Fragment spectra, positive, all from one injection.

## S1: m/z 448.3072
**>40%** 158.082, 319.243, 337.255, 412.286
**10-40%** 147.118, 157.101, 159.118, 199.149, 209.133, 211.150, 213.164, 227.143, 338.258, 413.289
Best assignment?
Composition C26H42NO5+; not identified further. RT 287 s.
Fragment ions: 412.286: C26H38NO3+ (loss of 2 H2O); 337.255: C24H33O+; 319.243: C24H31+; 227.143: C16H19O+; 213.164: C16H21+; 211.150: C16H19+; 209.133: C16H17+; 199.149: C15H19+; 159.118: C12H15+; 158.082: C7H12NO3+; 157.101: C12H13+; 147.118: C11H15+

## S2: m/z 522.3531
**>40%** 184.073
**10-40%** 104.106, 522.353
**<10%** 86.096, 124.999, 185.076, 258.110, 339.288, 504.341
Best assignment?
Composition C26H53NO7P+; not identified further. RT 402 s.
Fragment ions: 522.353: precursor; 504.341: C26H51NO6P+ (loss of H2O); 184.073: C5H15NO4P+; 124.999: C2H6O4P+; 104.106: C5H14NO+; 86.096: C5H12N+

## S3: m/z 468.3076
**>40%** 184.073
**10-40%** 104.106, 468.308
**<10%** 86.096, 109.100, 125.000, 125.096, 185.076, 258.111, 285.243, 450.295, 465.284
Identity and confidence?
Fragments are those of a lysophosphatidylcholine. Mass fits LPC 14:0, C22H46NO7P, as [M+H]+. The spectrum gives chain length, not branching or attachment site. RT 355 s.
Fragment ions: 468.308: precursor; 285.243: C17H33O3+; 184.073: C5H15NO4P+; 125.000: C2H6O4P+; 104.106: C5H14NO+

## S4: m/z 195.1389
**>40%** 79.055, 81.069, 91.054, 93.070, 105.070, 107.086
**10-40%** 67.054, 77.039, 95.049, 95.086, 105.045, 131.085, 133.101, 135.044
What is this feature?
Composition C12H19O2+; not identified further. RT 281 s.
Fragment ions: 133.101: C10H13+ (loss of C2H6O2); 131.085: C10H11+ (loss of C2H8O2); 107.086: C8H11+ (loss of C4H8O2); 105.070: C8H9+ (loss of C4H10O2); 95.086: C7H11+; 95.049: C6H7O+; 93.070: C7H9+; 91.054: C7H7+; 81.069: C6H9+; 79.055: C6H7+; 77.039: C6H5+; 67.054: C5H7+

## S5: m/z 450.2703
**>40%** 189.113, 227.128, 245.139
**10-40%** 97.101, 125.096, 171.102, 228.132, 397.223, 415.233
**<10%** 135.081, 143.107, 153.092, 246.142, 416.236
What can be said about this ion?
Best ion formula, uncertain: C21H40NO9+. RT 292 s.
Fragment ions: 415.233: C21H35O8+ (loss of H2O + NH3); 397.223: C21H33O7+ (loss of 2 H2O + NH3); 245.139: C12H21O5+; 227.128: C12H19O4+; 189.113: C9H17O4+; 171.102: C9H15O3+; 153.092: C9H13O2+; 143.107: C8H15O2+; 135.081: C9H11O+; 125.096: C8H13O+; 97.101: C7H13+

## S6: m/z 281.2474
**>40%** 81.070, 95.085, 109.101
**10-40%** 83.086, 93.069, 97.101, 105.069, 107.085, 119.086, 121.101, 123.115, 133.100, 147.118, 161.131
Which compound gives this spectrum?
Composition C18H33O2+; not identified further. Likely class: Fatty Acyls. RT 366 s.
Fragment ions: 147.118: C11H15+; 133.100: C10H13+; 121.101: C9H13+; 119.086: C9H11+; 109.101: C8H13+; 107.085: C8H11+; 105.069: C8H9+; 97.101: C7H13+; 95.085: C7H11+; 93.069: C7H9+; 83.086: C6H11+; 81.070: C6H9+

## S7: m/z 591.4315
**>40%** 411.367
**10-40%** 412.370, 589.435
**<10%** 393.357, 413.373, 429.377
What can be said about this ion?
C35H59O7+; most likely C35H58O7 as [M+H]+. No structure assigned. RT 478 s.
Fragment ions: 411.367: C29H47O+
Possible structures for C35H58O7 [M+H]+ (probability): CCC(CCC(C)C1CCC2C3C(=O)C=C4CC(OC5OC(CO)C(O)C(O)C5O)CCC4(C)C3CCC12C)C(C)C 47%; something else 53%

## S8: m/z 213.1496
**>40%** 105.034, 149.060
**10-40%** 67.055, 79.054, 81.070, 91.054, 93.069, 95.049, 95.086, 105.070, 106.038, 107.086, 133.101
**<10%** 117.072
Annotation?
Composition C12H21O3+; not identified further. RT 282 s.
Fragment ions: 133.101: C10H13+ (loss of C2H8O3); 117.072: C9H9+ (loss of C3H12O3); 107.086: C8H11+; 105.070: C8H9+; 105.034: C7H5O+; 95.086: C7H11+; 95.049: C6H7O+; 93.069: C7H9+; 91.054: C7H7+; 81.070: C6H9+; 79.054: C6H7+; 67.055: C5H7+

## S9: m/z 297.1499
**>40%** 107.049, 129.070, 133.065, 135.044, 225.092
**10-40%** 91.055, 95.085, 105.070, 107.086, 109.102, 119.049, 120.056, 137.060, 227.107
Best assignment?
Best ion formula, uncertain: C19H21O3+. RT 308 s.
Fragment ions: 227.107: C15H15O2+ (loss of C4H6O); 225.092: C15H13O2+ (loss of C4H8O); 137.060: C8H9O2+; 135.044: C8H7O2+; 133.065: C9H9O+; 129.070: C10H9+; 119.049: C8H7O+; 109.102: C8H13+; 107.086: C8H11+; 107.049: C7H7O+; 105.070: C8H9+; 95.085: C7H11+; 91.055: C7H7+

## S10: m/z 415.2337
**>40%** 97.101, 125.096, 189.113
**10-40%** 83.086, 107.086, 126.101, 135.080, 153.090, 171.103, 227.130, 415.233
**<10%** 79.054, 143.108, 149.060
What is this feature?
Composition C21H35O8+; not identified further. RT 288 s.
Fragment ions: 415.233: precursor; 227.130: C12H19O4+; 189.113: C9H17O4+; 171.103: C9H15O3+; 153.090: C9H13O2+; 149.060: C9H9O2+; 143.108: C8H15O2+; 135.080: C9H11O+; 125.096: C8H13O+; 107.086: C8H11+; 97.101: C7H13+; 83.086: C6H11+; 79.054: C6H7+

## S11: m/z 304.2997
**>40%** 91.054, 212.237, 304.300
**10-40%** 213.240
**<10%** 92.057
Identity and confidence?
[M]+ of C21H38N: Benzododecinium, CCCCCCCCCCCC[N+](C)(C)Cc1ccccc1, or an isomer much like it. Likely class: Benzene and substituted derivatives. RT 397 s.
Fragment ions: 304.300: precursor; 212.237: C14H30N+ (loss of C7H8); 91.054: C7H7+
Possible structures for C21H38N [M]+ (probability): Benzododecinium, CCCCCCCCCCCC[N+](C)(C)Cc1ccccc1 97%; something else 3%

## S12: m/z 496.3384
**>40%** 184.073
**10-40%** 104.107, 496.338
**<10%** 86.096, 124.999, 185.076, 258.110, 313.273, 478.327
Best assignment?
Lipid LPC 16:0 (C24H50NO7P, [M+H]+), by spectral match. (lysophosphatidylcholine). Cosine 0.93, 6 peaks. RT 390 s.
Fragment ions: 496.338: precursor; 478.327: C24H49NO6P+ (loss of H2O); 313.273: C19H37O3+; 258.110: C8H21NO6P+; 184.073: C5H15NO4P+; 124.999: C2H6O4P+; 104.107: C5H14NO+; 86.096: C5H12N+

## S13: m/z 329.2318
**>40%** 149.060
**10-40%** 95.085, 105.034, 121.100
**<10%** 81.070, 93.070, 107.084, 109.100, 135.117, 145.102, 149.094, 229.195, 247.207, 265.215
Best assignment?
Composition C18H33O5+; not identified further. Another ion of the same compound would help confirm this. RT 341 s.
Fragment ions: 265.215: C17H29O2+ (loss of CH2O2 + H2O); 247.207: C17H27O+ (loss of CH6O4); 229.195: C17H25+; 149.060: C9H9O2+; 145.102: C11H13+; 135.117: C10H15+; 121.100: C9H13+; 107.084: C8H11+; 105.034: C7H5O+; 95.085: C7H11+; 93.070: C7H9+; 81.070: C6H9+

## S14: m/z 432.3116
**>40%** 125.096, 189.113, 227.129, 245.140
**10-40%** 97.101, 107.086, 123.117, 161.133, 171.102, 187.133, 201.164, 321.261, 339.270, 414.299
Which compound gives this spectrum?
Composition C26H42NO4+; not identified further. Likely class: Steroids and steroid derivatives. RT 319 s.
Fragment ions: 414.299: C26H40NO3+ (loss of H2O); 339.270: C24H35O+ (loss of C2H7NO3); 321.261: C24H33+; 227.129: C12H19O4+; 201.164: C15H21+; 189.113: C9H17O4+; 187.133: C10H19O3+; 171.102: C9H15O3+; 161.133: C12H17+; 125.096: C8H13O+; 123.117: C9H15+; 107.086: C8H11+; 97.101: C7H13+

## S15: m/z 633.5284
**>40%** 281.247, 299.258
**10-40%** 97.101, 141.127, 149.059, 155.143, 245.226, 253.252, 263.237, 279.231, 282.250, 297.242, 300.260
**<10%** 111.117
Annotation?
Composition C36H73O8+; not identified further. Likely class: Fatty Acyls. RT 373 s.
Fragment ions: 299.258: C18H35O3+; 297.242: C18H33O3+; 281.247: C18H33O2+; 279.231: C18H31O2+; 263.237: C18H31O+; 253.252: C17H33O+; 245.226: C18H29+; 155.143: C10H19O+; 149.059: C9H9O2+; 141.127: C9H17O+; 111.117: C8H15+; 97.101: C7H13+

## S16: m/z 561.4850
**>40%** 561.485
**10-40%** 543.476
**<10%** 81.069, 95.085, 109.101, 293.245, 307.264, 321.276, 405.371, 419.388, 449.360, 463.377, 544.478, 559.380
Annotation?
Composition C36H65O4+; not identified further. Likely class: Fatty Acyls. RT 410 s.
Fragment ions: 561.485: precursor; 543.476: C36H63O3+ (loss of H2O); 463.377: C29H51O4+ (loss of C7H14); 449.360: C28H49O4+; 419.388: C28H51O2+; 405.371: C27H49O2+; 307.264: C20H35O2+; 109.101: C8H13+; 95.085: C7H11+; 81.069: C6H9+

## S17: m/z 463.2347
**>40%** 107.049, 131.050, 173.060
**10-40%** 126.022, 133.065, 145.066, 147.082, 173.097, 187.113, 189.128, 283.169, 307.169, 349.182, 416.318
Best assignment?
[M+H]+ of C25H34O8. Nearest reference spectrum 2-[1,7-bis(4-hydroxyphenyl)heptan-3-yloxy]-6-(hydroxymethyl)oxane-3,4,5-triol, OCC1OC(OC(CCCCc2ccc(O)cc2)CCc2ccc(O)cc2)C(O)C(O)C1O; the fit is partial, so an isomer is as likely. RT 253 s.
Fragment ions: 349.182: C23H25O3+; 283.169: C19H23O2+; 189.128: C13H17O+; 187.113: C13H15O+; 173.097: C12H13O+; 173.060: C11H9O2+; 147.082: C10H11O+; 145.066: C10H9O+; 133.065: C9H9O+; 131.050: C9H7O+; 107.049: C7H7O+

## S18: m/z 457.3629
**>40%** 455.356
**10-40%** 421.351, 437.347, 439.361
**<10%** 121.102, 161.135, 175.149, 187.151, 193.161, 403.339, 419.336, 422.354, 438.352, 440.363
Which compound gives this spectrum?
Unassigned. RT 483 s.

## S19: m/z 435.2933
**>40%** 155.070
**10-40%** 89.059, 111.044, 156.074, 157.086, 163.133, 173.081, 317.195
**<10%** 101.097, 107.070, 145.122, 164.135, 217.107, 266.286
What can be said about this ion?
[M+H]+ of C22H42O8. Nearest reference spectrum Bis[2-(2-butoxyethoxy)ethyl] hexandioate, CCCCOCCOCCOC(=O)CCCCC(=O)OCCOCCOCCCC; the fit is partial, so an isomer is as likely. RT 399 s.
Fragment ions: 317.195: C16H29O6+; 217.107: C10H17O5+; 173.081: C8H13O4+; 163.133: C8H19O3+; 157.086: C8H13O3+; 155.070: C8H11O3+; 145.122: C8H17O2+; 111.044: C6H7O2+; 107.070: C4H11O3+; 101.097: C6H13O+; 89.059: C4H9O2+

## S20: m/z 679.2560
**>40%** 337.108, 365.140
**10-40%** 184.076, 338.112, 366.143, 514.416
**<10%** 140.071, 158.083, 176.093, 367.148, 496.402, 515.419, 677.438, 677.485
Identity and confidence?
No confident match or formula. RT 487 s.

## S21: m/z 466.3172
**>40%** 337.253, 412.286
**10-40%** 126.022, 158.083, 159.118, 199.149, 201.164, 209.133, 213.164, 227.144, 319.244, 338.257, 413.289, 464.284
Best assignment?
C26H43NO6, [M+H]+: glycocholic acid or an isomer (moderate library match). CC(CCC(=O)NCC(=O)O)C1CCC2C3C(O)CC4CC(O)CCC4(C)C3CC(O)C12C Alternative with the same formula: glycohyocholic acid (CC(CCC(=O)NCC(=O)O)C1CCC2C3C(O)C(O)C4CC(O)CCC4(C)C3CCC12C). RT 288 s.
Fragment ions: 412.286: C26H38NO3+ (loss of 3 H2O); 337.253: C24H33O+; 319.244: C24H31+; 227.144: C16H19O+; 213.164: C16H21+; 209.133: C16H17+; 201.164: C15H21+; 199.149: C15H19+; 159.118: C12H15+; 158.083: C7H12NO3+

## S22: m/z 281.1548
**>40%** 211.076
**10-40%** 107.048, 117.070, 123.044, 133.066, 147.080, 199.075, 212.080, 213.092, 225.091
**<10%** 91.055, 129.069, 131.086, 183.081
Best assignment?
C19H21O2+; most likely C19H20O2 as [M+H]+. No structure assigned. RT 306 s.
Fragment ions: 225.091: C15H13O2+ (loss of C4H8); 213.092: C14H13O2+ (loss of C5H8); 211.076: C14H11O2+ (loss of C5H10); 199.075: C13H11O2+ (loss of C6H10); 183.081: C13H11O+ (loss of C6H10O); 147.080: C10H11O+; 133.066: C9H9O+; 131.086: C10H11+; 129.069: C10H9+; 123.044: C7H7O2+; 117.070: C9H9+; 107.048: C7H7O+; 91.055: C7H7+
Possible structures (probability): Oc1ccc2cc1Oc1ccc(cc1)CCCC=CCC2 as [M+H]+ 45%; Acerogenin B, Oc1ccc2cc1Oc1ccc(cc1)CCCCC(O)CC2 as [M+H-H2O]+ 3%; something else 52%

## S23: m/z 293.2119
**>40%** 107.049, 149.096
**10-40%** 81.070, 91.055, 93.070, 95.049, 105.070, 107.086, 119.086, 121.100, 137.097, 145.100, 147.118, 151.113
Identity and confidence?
Composition C18H29O3+; not identified further. RT 327 s.
Fragment ions: 151.113: C10H15O+; 149.096: C10H13O+; 147.118: C11H15+; 137.097: C9H13O+; 121.100: C9H13+; 119.086: C9H11+; 107.086: C8H11+; 107.049: C7H7O+; 105.070: C8H9+; 95.049: C6H7O+; 93.070: C7H9+; 91.055: C7H7+; 81.070: C6H9+

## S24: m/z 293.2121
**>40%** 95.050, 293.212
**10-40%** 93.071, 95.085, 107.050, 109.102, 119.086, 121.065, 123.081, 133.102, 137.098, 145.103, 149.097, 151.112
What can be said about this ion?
Composition C18H29O3+; not identified further. RT 298 s.
Fragment ions: 293.212: precursor; 151.112: C10H15O+; 149.097: C10H13O+; 145.103: C11H13+; 133.102: C10H13+; 123.081: C8H11O+; 121.065: C8H9O+; 119.086: C9H11+; 109.102: C8H13+; 107.050: C7H7O+; 95.085: C7H11+; 95.050: C6H7O+; 93.071: C7H9+

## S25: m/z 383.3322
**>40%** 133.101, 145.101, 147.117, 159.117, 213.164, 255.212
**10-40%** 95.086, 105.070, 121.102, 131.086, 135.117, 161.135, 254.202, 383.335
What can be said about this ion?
Composition C27H43O+; not identified further. Likely class: Steroids and steroid derivatives. RT 297 s.
Fragment ions: 383.335: precursor; 255.212: C19H27+; 213.164: C16H21+; 159.117: C12H15+; 147.117: C11H15+; 145.101: C11H13+; 135.117: C10H15+; 133.101: C10H13+; 131.086: C10H11+; 121.102: C9H13+; 105.070: C8H9+; 95.086: C7H11+

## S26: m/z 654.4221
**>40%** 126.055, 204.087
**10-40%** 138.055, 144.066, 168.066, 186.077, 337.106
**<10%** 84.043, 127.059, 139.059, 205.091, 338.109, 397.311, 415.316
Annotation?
C35H60NO10+; most likely C35H59NO10 as [M+H]+. No structure assigned. RT 304 s.
Fragment ions: 397.311: C27H41O2+; 337.106: C20H17O5+; 204.087: C8H14NO5+; 186.077: C8H12NO4+; 168.066: C8H10NO3+; 144.066: C6H10NO3+; 138.055: C7H8NO2+; 126.055: C6H8NO2+
Possible structures for C35H59NO10 [M+H]+ (probability): CC(=O)NC1C(OC2CC3CC(O)CCC3(C)C3CC(O)C4(C)C(C(C)CCCC(C)C(=O)O)CCC4C23)OC(CO)C(O)C1O (in silico) 7%; CC(=O)NC1C(OC2CCC3(C)C(C2)CC(O)C2C3CC(O)C3(C)C(C(C)CCCC(C)C(=O)O)CCC23)OC(CO)C(O)C1O (in silico) 5%; CC(=O)NC1C(OC2CC3C(C(O)CC4CC(O)CCC43C)C3CCC(C(C)CCCC(C)C(=O)O)C23C)OC(CO)C(O)C1O (in silico) 5%; something else 83%

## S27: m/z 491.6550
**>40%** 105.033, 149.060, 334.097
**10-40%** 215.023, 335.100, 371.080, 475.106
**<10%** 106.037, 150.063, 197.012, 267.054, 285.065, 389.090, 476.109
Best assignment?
No confident match or formula. RT 363 s.

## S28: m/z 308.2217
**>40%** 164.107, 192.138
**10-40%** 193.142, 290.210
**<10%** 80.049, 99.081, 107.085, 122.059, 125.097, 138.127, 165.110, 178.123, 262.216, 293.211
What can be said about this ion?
Composition C18H30NO3+; not identified further. RT 379 s.
Fragment ions: 290.210: C18H28NO2+ (loss of H2O); 262.216: C17H28NO+ (loss of CH2O2); 192.138: C12H18NO+; 178.123: C11H16NO+; 164.107: C10H14NO+; 122.059: C7H8NO+; 80.049: C5H6N+

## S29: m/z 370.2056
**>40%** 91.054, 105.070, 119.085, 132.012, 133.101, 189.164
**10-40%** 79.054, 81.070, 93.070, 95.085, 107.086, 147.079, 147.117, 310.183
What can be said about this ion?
C19H32NO4S+; most likely C19H31NO4S as [M+H]+. No structure assigned. RT 312 s.
Fragment ions: 310.183: C17H28NO2S+ (loss of C2H4O2); 189.164: C14H21+; 147.117: C11H15+; 133.101: C10H13+; 132.012: C4H6NO2S+; 119.085: C9H11+; 107.086: C8H11+; 105.070: C8H9+; 95.085: C7H11+; 93.070: C7H9+; 91.054: C7H7+; 81.070: C6H9+; 79.054: C6H7+

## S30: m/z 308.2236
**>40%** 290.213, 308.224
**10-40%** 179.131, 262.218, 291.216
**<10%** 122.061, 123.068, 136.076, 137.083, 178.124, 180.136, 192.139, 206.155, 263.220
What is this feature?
C18H30NO3+; most likely C18H29NO3 as [M+H]+. No structure assigned. Likely class: Pyridines and derivatives. RT 257 s.
Fragment ions: 308.224: precursor; 290.213: C18H28NO2+ (loss of H2O); 262.218: C17H28NO+ (loss of CH2O2); 192.139: C12H18NO+; 136.076: C8H10NO+; 122.061: C7H8NO+

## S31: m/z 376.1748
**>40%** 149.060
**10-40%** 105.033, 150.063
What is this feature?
[M+NH4]+ of C20H22O6: Triethylene glycol dibenzoate, O=C(OCCOCCOCCOC(=O)c1ccccc1)c1ccccc1. RT 364 s.
Fragment ions: 149.060: C9H9O2+ (piece *CCOC(=O)c1ccccc1); 105.033: C7H5O+ benzoyl
Possible structures for C20H22O6 [M+NH4]+ (probability): Triethylene glycol dibenzoate, O=C(OCCOCCOCCOC(=O)c1ccccc1)c1ccccc1 97%; something else 3%

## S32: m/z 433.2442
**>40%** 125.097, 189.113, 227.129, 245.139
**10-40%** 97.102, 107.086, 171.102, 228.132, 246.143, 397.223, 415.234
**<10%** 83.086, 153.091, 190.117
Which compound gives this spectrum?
Best ion formula, uncertain: C21H37O9+. RT 289 s.
Fragment ions: 415.234: C21H35O8+ (loss of H2O); 397.223: C21H33O7+ (loss of 2 H2O); 245.139: C12H21O5+; 227.129: C12H19O4+; 189.113: C9H17O4+; 171.102: C9H15O3+; 153.091: C9H13O2+; 125.097: C8H13O+; 107.086: C8H11+; 97.102: C7H13+; 83.086: C6H11+

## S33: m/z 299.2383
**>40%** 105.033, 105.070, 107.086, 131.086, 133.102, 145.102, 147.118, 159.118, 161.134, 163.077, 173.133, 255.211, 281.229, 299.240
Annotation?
Composition C21H31O+; not identified further. Likely class: Steroids and steroid derivatives. RT 278 s.
Fragment ions: 299.240: precursor; 281.229: C21H29+ (loss of H2O); 255.211: C19H27+ (loss of C2H4O); 173.133: C13H17+; 161.134: C12H17+; 159.118: C12H15+; 147.118: C11H15+; 145.102: C11H13+; 133.102: C10H13+; 131.086: C10H11+; 107.086: C8H11+; 105.070: C8H9+; 105.033: C7H5O+

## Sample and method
Source: Homo sapiens
Mass spectrometer: maXis
Preparation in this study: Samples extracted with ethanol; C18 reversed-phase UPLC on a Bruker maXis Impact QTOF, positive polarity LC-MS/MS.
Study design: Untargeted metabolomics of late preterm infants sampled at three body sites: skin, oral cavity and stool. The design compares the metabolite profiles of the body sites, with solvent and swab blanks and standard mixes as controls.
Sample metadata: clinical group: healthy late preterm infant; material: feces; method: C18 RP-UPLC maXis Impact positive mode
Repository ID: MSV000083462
